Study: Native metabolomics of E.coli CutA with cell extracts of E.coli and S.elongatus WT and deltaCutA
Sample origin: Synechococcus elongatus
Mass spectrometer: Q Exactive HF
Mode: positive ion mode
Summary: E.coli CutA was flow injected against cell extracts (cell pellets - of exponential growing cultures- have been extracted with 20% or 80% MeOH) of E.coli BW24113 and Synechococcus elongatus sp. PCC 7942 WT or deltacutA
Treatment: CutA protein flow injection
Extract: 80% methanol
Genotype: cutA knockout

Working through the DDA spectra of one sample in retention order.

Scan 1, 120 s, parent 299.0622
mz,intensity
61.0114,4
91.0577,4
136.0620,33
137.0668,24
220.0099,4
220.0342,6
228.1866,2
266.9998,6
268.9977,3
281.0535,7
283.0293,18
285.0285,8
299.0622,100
Not annotated.

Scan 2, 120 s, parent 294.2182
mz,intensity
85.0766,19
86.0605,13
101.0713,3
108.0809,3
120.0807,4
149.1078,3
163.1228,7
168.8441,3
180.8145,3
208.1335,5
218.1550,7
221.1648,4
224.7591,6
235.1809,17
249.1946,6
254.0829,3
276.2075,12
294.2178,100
Ion formula probably C16H28N3O2+. (p = 0.64).
Assigned peaks: 294.2178: C16H28N3O2+ (precursor); 276.2075: C16H26N3O+; 235.1809: C14H23N2O+; 221.1648: C13H21N2O+; 218.1550: C14H20NO+; 208.1335: C12H18NO2+; 163.1228: C10H15N2+; 149.1078: C9H13N2+; 120.0807: C8H10N+; 108.0809: C7H10N+; 101.0713: C4H9N2O+; 86.0605: C4H8NO+; 85.0766: C4H9N2+

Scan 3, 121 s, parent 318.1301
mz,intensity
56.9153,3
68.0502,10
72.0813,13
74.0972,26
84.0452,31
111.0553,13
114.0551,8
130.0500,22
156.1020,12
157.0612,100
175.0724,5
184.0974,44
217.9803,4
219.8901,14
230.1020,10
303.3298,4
Ion formula probably C12H20N3O7+. (p = 0.56).
Assigned peaks: 184.0974: C9H14NO3+; 175.0724: C6H11N2O4+; 157.0612: C6H9N2O3+; 156.1020: C8H14NO2+; 130.0500: C5H8NO3+; 114.0551: C5H8NO2+; 111.0553: C5H7N2O+; 84.0452: C4H6NO+; 74.0972: C4H12N+; 72.0813: C4H10N+; 68.0502: C4H6N+

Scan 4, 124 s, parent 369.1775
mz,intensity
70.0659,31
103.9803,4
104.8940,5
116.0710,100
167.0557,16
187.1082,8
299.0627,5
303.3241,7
Ion C16H25N4O6+, likely [M+H]+ of C16H24N4O6; structure open. (p = 0.96).
Assigned peaks: 187.1082: C8H15N2O3+; 167.0557: C5H11O6+; 116.0710: C5H10NO2+; 70.0659: C4H8N+
Chance of each structure for C16H24N4O6 [M+H]+: CC(NC(=O)C1CCC(=O)N1)C(=O)NC(C)C(=O)N1CCCC1C(=O)O (in silico), p=0.20; other, p=0.80

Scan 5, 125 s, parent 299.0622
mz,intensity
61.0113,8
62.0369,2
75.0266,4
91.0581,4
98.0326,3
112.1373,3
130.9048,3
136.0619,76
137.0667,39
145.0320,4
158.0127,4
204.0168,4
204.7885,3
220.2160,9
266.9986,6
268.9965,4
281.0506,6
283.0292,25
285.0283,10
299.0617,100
Not annotated.

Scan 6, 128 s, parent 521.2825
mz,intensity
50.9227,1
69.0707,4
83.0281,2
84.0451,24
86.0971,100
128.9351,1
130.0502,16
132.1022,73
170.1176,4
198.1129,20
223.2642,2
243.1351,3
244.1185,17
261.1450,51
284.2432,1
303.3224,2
The ion is C22H41N4O10+. Likely class: Carboxylic acids and derivatives. (p = 0.99).
Assigned peaks: 261.1450: C11H21N2O5+; 244.1185: C11H18NO5+; 198.1129: C10H16NO3+; 132.1022: C6H14NO2+; 130.0502: C5H8NO3+; 86.0971: C5H12N+; 84.0451: C4H6NO+

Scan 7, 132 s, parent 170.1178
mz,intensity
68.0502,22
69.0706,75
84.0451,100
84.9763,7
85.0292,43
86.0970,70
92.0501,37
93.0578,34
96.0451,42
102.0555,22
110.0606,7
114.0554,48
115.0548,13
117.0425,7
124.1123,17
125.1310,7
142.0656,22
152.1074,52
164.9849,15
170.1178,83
The ion is C9H16NO2+. (p = 0.96).
Assigned peaks: 170.1178: C9H16NO2+ (precursor); 152.1074: C9H14NO+; 124.1123: C8H14N+; 114.0554: C5H8NO2+; 110.0606: C6H8NO+; 102.0555: C4H8NO2+; 96.0451: C5H6NO+; 93.0578: C6H7N+•; 92.0501: C6H6N+; 86.0970: C5H12N+; 85.0292: C4H5O2+; 84.0451: C4H6NO+; 69.0706: C5H9+; 68.0502: C4H6N+

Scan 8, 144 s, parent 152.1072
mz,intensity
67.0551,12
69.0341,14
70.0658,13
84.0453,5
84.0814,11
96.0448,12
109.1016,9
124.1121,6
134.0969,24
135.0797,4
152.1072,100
The ion is C9H14NO+. (p = 0.99).
Assigned peaks: 152.1072: C9H14NO+ (precursor); 134.0969: C9H12N+; 124.1121: C8H14N+; 109.1016: C8H13+; 96.0448: C5H6NO+; 84.0814: C5H10N+; 84.0453: C4H6NO+; 70.0658: C4H8N+; 69.0341: C4H5O+; 67.0551: C5H7+

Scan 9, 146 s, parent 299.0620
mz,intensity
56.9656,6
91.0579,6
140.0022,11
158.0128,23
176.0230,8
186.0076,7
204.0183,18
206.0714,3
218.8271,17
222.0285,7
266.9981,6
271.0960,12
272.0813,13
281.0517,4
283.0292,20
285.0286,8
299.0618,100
Unassigned.

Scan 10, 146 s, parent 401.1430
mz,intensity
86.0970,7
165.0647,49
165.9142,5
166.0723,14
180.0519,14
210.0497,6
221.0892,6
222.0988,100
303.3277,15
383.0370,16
Not annotated.

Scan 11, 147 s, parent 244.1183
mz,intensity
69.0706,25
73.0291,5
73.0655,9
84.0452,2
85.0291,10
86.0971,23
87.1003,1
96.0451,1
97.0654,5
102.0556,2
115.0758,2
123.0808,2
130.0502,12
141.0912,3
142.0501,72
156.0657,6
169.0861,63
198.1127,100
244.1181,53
The ion is C11H18NO5+. Likely class: Carboxylic acids and derivatives. (p = 1.00).
Assigned peaks: 244.1181: C11H18NO5+ (precursor); 198.1127: C10H16NO3+; 169.0861: C9H13O3+; 156.0657: C7H10NO3+; 142.0501: C6H8NO3+; 130.0502: C5H8NO3+; 97.0654: C6H9O+; 86.0971: C5H12N+; 85.0291: C4H5O2+; 73.0655: C4H9O+; 73.0291: C3H5O2+; 69.0706: C5H9+

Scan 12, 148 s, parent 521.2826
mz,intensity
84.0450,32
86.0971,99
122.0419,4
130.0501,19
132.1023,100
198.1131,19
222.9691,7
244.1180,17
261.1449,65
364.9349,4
The ion is C22H41N4O10+. Likely class: Carboxylic acids and derivatives. (p = 0.99).
Assigned peaks: 261.1449: C11H21N2O5+; 244.1180: C11H18NO5+; 198.1131: C10H16NO3+; 132.1023: C6H14NO2+; 130.0501: C5H8NO3+; 86.0971: C5H12N+; 84.0450: C4H6NO+
